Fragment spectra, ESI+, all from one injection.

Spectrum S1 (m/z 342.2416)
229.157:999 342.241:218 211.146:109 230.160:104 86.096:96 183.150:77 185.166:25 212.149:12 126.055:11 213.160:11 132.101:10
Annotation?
Level 2: diprotin A | C17H31N3O4 | [M+H]+ | CCC(C)C(N)C(=O)N1CCCC1C(=O)NC(C(=O)O)C(C)CC Stereochemistry is not determined. (Carboxylic acids and derivatives). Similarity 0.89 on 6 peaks. RT 2.2 min.
Annotated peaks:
- 342.241 C17H32N3O4+ precursor
- 183.150 C10H19N2O+
- 132.101 C6H14NO2+
- 126.055 C6H8NO2+
- 86.096 C5H12N+

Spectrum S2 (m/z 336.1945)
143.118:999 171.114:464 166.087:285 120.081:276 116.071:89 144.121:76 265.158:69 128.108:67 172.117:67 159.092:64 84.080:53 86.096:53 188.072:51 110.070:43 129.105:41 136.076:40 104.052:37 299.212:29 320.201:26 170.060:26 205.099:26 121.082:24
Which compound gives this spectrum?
Ion C17H26N3O4+, likely [M+H]+ of C17H25N3O4; structure open. Confidence 0.95. RT 1.6 min.
Chance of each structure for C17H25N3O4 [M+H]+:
- Gly-Leu-Phe, CC(C)CC(NC(=O)CN)C(=O)NC(Cc1ccccc1)C(=O)O 0.20
- Leu-Gly-Phe, CC(C)CC(N)C(=O)NCC(=O)NC(Cc1ccccc1)C(=O)O 0.05
- Val-Ala-Phe, CC(NC(=O)C(N)C(C)C)C(=O)NC(Cc1ccccc1)C(=O)O 0.04
- something else 0.71
Annotated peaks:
- 188.072 C11H10NO2+
- 171.114 C8H15N2O2+
- 166.087 C9H12NO2+
- 159.092 C10H11N2+
- 143.118 C7H15N2O+
- 128.108 C7H14NO+
- 120.081 C8H10N+
- 116.071 C5H10NO2+
- 110.070 C5H8N3+
- 86.096 C5H12N+
- 84.080 C5H10N+

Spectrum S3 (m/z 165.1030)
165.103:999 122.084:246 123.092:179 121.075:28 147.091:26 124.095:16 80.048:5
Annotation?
Ion C9H13N2O+, likely [M+H]+ of C9H12N2O; structure open. Class: Diazines. Confidence 1.00. RT 1.8 min.
Annotated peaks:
- 165.103 C9H13N2O+ precursor
- 147.091 C9H11N2+
- 123.092 C7H11N2+
- 121.075 C7H9N2+

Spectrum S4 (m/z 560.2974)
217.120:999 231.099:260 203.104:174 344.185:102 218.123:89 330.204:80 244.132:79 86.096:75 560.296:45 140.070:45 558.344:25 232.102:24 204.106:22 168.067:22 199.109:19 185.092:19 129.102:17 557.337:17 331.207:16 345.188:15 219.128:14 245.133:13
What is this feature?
Ion C24H42N5O10+, likely [M+H]+ of C24H41N5O10; structure open. Class: Polypeptides. Confidence 0.98. RT 1.6 min.
Chance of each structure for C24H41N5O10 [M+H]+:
- CCC(C)C(NC(=O)C(CCC(=O)O)NC(=O)C(N)C(C)O)C(=O)N1CCCC1C(=O)NC(C(=O)O)C(C)O (in silico) 0.12
- CC(C)CC(NC(=O)C(CCC(=O)O)NC(=O)C(N)C(C)O)C(=O)N1CCCC1C(=O)NC(C(=O)O)C(C)O (in silico) 0.07
- something else 0.81
Annotated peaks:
- 560.296 C24H42N5O10+ precursor
- 244.132 C15H18NO2+
- 140.070 C7H10NO2+
- 86.096 C5H12N+

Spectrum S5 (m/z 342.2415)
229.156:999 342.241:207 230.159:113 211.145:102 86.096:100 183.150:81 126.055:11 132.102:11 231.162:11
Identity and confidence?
[M+H]+ of diprotin A (C17H31N3O4); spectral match. CCC(C)C(N)C(=O)N1CCCC1C(=O)NC(C(=O)O)C(C)CC Stereochemistry is not determined. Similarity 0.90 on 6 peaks. RT 2.1 min.
Annotated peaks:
- 342.241 C17H32N3O4+ precursor
- 183.150 C10H19N2O+
- 132.102 C6H14NO2+
- 126.055 C6H8NO2+
- 86.096 C5H12N+

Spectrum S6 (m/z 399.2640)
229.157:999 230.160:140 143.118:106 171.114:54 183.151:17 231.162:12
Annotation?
Ion C19H35N4O5+, likely [M+H]+ of C19H34N4O5; structure open. Class: Polypeptides. Confidence 0.98. RT 2.0 min.
Annotated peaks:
- 229.157 C16H21O+
- 171.114 C8H15N2O2+
- 143.118 C7H15N2O+

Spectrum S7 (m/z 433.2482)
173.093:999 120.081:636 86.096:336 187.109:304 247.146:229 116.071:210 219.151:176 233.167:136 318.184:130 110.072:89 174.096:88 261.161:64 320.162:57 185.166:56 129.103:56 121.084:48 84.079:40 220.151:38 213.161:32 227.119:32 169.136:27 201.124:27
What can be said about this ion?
Ion C22H33N4O5+, likely [M+H]+ of C22H32N4O5; structure open. Confidence 0.92. RT 2.2 min.
Annotated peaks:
- 247.146 C19H19+
- 233.167 C14H21N2O+
- 187.109 C8H15N2O3+
- 185.166 C10H21N2O+
- 173.093 C7H13N2O3+
- 129.103 C6H13N2O+
- 120.081 C8H10N+
- 116.071 C5H10NO2+
- 110.072 C5H8N3+
- 86.096 C5H12N+
- 84.079 C5H10N+

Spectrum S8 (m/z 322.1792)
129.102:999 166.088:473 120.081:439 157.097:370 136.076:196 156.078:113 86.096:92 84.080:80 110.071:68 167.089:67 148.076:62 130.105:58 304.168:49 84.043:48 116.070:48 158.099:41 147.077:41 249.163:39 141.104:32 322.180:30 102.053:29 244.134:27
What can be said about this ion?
Ion C16H24N3O4+, likely [M+H]+ of C16H23N3O4; structure open. Confidence 0.95. RT 1.6 min.
Annotated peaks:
- 166.088 C9H12NO2+
- 157.097 C7H13N2O2+
- 148.076 C9H10NO+
- 147.077 C5H11N2O3+
- 136.076 C8H10NO+
- 129.102 C6H13N2O+
- 120.081 C8H10N+
- 116.070 C5H10NO2+
- 110.071 C5H8N3+
- 86.096 C5H12N+
- 84.080 C5H10N+
- 84.043 C4H6NO+

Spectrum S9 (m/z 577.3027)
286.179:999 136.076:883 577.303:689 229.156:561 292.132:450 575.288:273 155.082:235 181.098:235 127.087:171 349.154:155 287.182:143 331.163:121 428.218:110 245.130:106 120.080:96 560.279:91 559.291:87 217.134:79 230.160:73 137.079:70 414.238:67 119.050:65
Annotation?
Ion C27H41N6O8+, likely [M+H]+ of C27H40N6O8; structure open. Class: Polypeptides. Confidence 0.96. RT 2.1 min.
Annotated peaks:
- 577.303 C27H41N6O8+ precursor
- 559.291 C27H39N6O7+
- 428.218 C23H30N3O5+
- 292.132 C19H18NO2+
- 286.179 C18H24NO2+
- 217.134 C13H17N2O+
- 181.098 C9H13N2O2+
- 155.082 C7H11N2O2+
- 136.076 C8H10NO+
- 127.087 C6H11N2O+
- 120.080 C8H10N+
- 119.050 C8H7O+

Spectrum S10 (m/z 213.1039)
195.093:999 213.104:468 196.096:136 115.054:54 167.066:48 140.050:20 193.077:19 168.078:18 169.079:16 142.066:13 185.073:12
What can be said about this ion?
Ion C13H13N2O+, likely [M+H]+ of C13H12N2O; structure open. Confidence 1.00. RT 1.9 min.
Chance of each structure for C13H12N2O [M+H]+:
- Cordysinin C, CC(O)c1nccc2c1[nH]c1ccccc12 0.14
- 2-(1H-perimidin-2-yl)ethanol, OCCC1=Nc2cccc3cccc(c23)N1 0.04
- 2-(9H-beta-Carbolin-1-yl)ethanol, OCCc1nccc2c1[nH]c1ccccc12 0.04
- something else 0.78
Annotated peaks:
- 213.104 C13H13N2O+ precursor
- 195.093 C13H11N2+
- 115.054 C9H7+

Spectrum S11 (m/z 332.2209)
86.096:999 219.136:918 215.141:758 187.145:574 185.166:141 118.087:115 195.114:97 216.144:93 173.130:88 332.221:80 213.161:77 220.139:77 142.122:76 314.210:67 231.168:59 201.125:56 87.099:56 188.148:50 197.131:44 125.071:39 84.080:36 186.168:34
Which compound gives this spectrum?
Ion C15H30N3O5+, likely [M+H]+ of C15H29N3O5; structure open. Confidence 1.00. RT 1.2 min.
Annotated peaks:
- 332.221 C15H30N3O5+ precursor
- 231.168 C11H23N2O3+
- 213.161 C11H21N2O2+
- 201.125 C9H17N2O3+
- 187.145 C9H19N2O2+
- 173.130 C13H17+
- 142.122 C8H16NO+
- 118.087 C5H12NO2+
- 86.096 C5H12N+

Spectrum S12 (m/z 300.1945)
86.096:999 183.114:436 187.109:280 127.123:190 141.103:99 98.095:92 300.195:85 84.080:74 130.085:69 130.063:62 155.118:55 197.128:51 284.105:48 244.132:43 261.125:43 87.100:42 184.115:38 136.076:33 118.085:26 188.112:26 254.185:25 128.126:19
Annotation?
The ion is C14H26N3O4+. Confidence 0.99. RT 1.5 min.
Annotated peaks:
- 197.128 C10H17N2O2+
- 183.114 C9H15N2O2+
- 155.118 C8H15N2O+
- 141.103 C7H13N2O+
- 130.085 C6H12NO2+
- 127.123 C7H15N2+
- 98.095 C6H12N+
- 86.096 C5H12N+
- 84.080 C5H10N+

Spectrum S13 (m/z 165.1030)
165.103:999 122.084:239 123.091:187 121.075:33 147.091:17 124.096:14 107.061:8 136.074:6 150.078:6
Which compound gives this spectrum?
Ion C9H13N2O+, likely [M+H]+ of C9H12N2O; structure open. Class: Diazines. Confidence 1.00. RT 1.7 min.
Annotated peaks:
- 165.103 C9H13N2O+ precursor
- 147.091 C9H11N2+
- 123.091 C7H11N2+
- 121.075 C7H9N2+

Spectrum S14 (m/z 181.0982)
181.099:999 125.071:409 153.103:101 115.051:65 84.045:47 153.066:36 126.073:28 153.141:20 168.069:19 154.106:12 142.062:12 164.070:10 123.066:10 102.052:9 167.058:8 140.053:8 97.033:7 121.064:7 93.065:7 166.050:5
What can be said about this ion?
The ion is C9H13N2O2+. Possibly formed in the source. Confidence 1.00. RT 1.7 min.
Annotated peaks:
- 181.099 C9H13N2O2+ precursor
- 153.103 C8H13N2O+
- 153.066 C7H9N2O2+
- 125.071 C6H9N2O+
- 115.051 C4H7N2O2+
- 84.045 C4H6NO+

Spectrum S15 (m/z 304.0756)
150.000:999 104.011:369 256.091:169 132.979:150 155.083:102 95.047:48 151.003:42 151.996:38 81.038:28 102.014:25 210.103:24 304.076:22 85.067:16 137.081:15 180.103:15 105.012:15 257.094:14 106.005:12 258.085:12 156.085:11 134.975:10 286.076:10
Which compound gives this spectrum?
Unknown. RT 4.1 min.

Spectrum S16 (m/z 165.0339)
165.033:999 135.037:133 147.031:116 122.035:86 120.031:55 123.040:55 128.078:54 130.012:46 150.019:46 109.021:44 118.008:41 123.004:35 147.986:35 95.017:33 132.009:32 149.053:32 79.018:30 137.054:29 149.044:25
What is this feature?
No confident match or formula. RT 3.7 min.

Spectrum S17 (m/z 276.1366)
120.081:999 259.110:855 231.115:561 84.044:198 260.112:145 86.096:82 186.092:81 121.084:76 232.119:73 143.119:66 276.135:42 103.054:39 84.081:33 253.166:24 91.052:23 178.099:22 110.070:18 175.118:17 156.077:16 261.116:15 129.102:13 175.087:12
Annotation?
The ion is C14H18N3O3+. Class: Carboxylic acids and derivatives. Confidence 1.00. RT 1.1 min.
Chance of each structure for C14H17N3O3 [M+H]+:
- Cyclo(S-Phe-S-Gln), NC(=O)CCC1NC(=O)C(Cc2ccccc2)NC1=O 0.30
- something else 0.70
Annotated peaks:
- 276.135 C14H18N3O3+ precursor
- 259.110 C14H15N2O3+
- 186.092 C12H12NO+
- 120.081 C8H10N+
- 86.096 C5H12N+
- 84.044 C4H6NO+

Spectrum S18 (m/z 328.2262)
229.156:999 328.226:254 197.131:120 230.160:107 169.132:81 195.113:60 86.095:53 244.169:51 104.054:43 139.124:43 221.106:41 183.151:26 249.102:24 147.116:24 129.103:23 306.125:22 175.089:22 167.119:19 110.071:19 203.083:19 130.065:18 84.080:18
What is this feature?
Ion C16H30N3O4+, likely [M+H]+ of C16H29N3O4; structure open. Class: Carboxylic acids and derivatives. Confidence 0.95. RT 1.4 min.
Chance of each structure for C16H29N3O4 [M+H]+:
- Diprotin B, CC(C)CC(NC(=O)C1CCCN1C(=O)C(N)C(C)C)C(=O)O 0.50
- CCC(C)C(NC(=O)C1CCCN1C(=O)C(N)C(C)C)C(=O)O 0.31
- something else 0.19
Annotated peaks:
- 197.131 C15H17+
- 195.113 C10H15N2O2+
- 169.132 C9H17N2O+
- 86.095 C5H12N+

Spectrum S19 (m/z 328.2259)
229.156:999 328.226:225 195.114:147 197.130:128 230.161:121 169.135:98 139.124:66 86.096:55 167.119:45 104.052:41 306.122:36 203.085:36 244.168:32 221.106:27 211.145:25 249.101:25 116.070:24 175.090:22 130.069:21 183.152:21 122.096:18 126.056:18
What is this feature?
Ion C16H30N3O4+, likely [M+H]+ of C16H29N3O4; structure open. Class: Carboxylic acids and derivatives. Confidence 0.94. RT 1.4 min.
Chance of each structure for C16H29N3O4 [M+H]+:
- Diprotin B, CC(C)CC(NC(=O)C1CCCN1C(=O)C(N)C(C)C)C(=O)O 0.50
- CCC(C)C(NC(=O)C1CCCN1C(=O)C(N)C(C)C)C(=O)O 0.31
- something else 0.19
Annotated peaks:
- 328.226 C16H30N3O4+ precursor
- 197.130 C10H17N2O2+
- 195.114 C10H15N2O2+
- 167.119 C9H15N2O+
- 139.124 C8H15N2+
- 86.096 C5H12N+

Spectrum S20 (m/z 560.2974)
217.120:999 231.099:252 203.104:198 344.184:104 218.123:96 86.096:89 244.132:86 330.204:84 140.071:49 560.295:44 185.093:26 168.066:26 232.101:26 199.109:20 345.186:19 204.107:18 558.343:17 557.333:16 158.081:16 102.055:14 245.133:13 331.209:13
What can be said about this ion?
Ion C24H42N5O10+, likely [M+H]+ of C24H41N5O10; structure open. Class: Polypeptides. Confidence 0.98. RT 1.6 min.
Chance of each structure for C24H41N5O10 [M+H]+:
- CCC(C)C(NC(=O)C(CCC(=O)O)NC(=O)C(N)C(C)O)C(=O)N1CCCC1C(=O)NC(C(=O)O)C(C)O (in silico) 0.12
- CC(C)CC(NC(=O)C(CCC(=O)O)NC(=O)C(N)C(C)O)C(=O)N1CCCC1C(=O)NC(C(=O)O)C(C)O (in silico) 0.07
- something else 0.81
Annotated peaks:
- 560.295 C24H42N5O10+ precursor
- 344.184 C15H26N3O6+
- 244.132 C15H18NO2+
- 203.104 C8H15N2O4+
- 140.071 C7H10NO2+
- 86.096 C5H12N+

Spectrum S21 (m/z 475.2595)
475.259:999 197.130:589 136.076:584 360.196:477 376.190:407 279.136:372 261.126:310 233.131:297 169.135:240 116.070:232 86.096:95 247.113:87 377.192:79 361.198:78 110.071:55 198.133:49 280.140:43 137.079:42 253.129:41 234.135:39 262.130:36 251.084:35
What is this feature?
Ion C24H35N4O6+, likely [M+H]+ of C24H34N4O6; structure open. Class: Polypeptides. Confidence 0.97. RT 2.0 min.
Chance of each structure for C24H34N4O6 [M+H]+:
- CC(C)C(N)C(=O)N1CCCC1C(=O)NC(Cc1ccc(O)cc1)C(=O)N1CCCC1C(=O)O (in silico) 0.23
- something else 0.77
Annotated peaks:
- 475.259 C24H35N4O6+ precursor
- 261.126 C19H17O+
- 253.129 C11H17N4O3+
- 251.084 C20H11+
- 247.113 C18H15O+
- 233.131 C18H17+
- 197.130 C10H17N2O2+
- 169.135 C9H17N2O+
- 136.076 C8H10NO+
- 116.070 C5H10NO2+
- 110.071 C5H8N3+
- 86.096 C5H12N+

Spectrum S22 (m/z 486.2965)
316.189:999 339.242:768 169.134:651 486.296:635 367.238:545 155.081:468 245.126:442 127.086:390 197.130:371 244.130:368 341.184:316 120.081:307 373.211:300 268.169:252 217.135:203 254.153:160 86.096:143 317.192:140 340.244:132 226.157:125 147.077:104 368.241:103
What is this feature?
Ion C22H40N5O7+, likely [M+H]+ of C22H39N5O7; structure open. Class: Polypeptides. Confidence 0.92. RT 1.7 min.
Annotated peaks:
- 486.296 C22H40N5O7+ precursor
- 373.211 C21H29N2O4+
- 316.189 C19H26NO3+
- 254.153 C17H20NO+
- 217.135 C13H17N2O+
- 169.134 C9H17N2O+
- 155.081 C7H11N2O2+
- 147.077 C5H11N2O3+
- 127.086 C6H11N2O+
- 120.081 C8H10N+
- 86.096 C5H12N+

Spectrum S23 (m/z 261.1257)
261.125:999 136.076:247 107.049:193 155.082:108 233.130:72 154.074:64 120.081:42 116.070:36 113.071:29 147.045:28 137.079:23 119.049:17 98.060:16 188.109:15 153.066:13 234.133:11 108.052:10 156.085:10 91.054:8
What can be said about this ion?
Tentative: cyclo(tyrosyl-prolyl) (C14H16N2O3, [M+H]+), O=C1NC(Cc2ccc(O)cc2)C(=O)N2CCCC12, or a close isomer. Belongs to Carboxylic acids and derivatives. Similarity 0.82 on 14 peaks. RT 1.3 min.
Annotated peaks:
- 261.125 C14H17N2O3+ precursor
- 155.082 C7H11N2O2+
- 153.066 C7H9N2O2+
- 147.045 C9H7O2+
- 136.076 C8H10NO+
- 119.049 C8H7O+
- 113.071 C5H9N2O+
- 107.049 C7H7O+
- 98.060 C5H8NO+
- 91.054 C7H7+

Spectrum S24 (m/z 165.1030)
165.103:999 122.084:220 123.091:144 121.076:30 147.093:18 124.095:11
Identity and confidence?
Ion C9H13N2O+, likely [M+H]+ of C9H12N2O; structure open. Confidence 1.00. RT 1.8 min.
Annotated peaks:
- 165.103 C9H13N2O+ precursor
- 147.093 C9H11N2+
- 123.091 C7H11N2+
- 121.076 C7H9N2+

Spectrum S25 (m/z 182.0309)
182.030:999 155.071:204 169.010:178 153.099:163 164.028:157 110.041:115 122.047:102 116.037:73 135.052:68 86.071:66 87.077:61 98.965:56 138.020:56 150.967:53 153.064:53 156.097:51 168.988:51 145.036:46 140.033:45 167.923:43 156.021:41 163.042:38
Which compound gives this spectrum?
No annotation. RT 5.9 min.

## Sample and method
Source given for the study: Escherichia coli
Instrument: maXis 4G
This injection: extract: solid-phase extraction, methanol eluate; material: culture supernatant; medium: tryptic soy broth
Study: AMG Bloom Attack
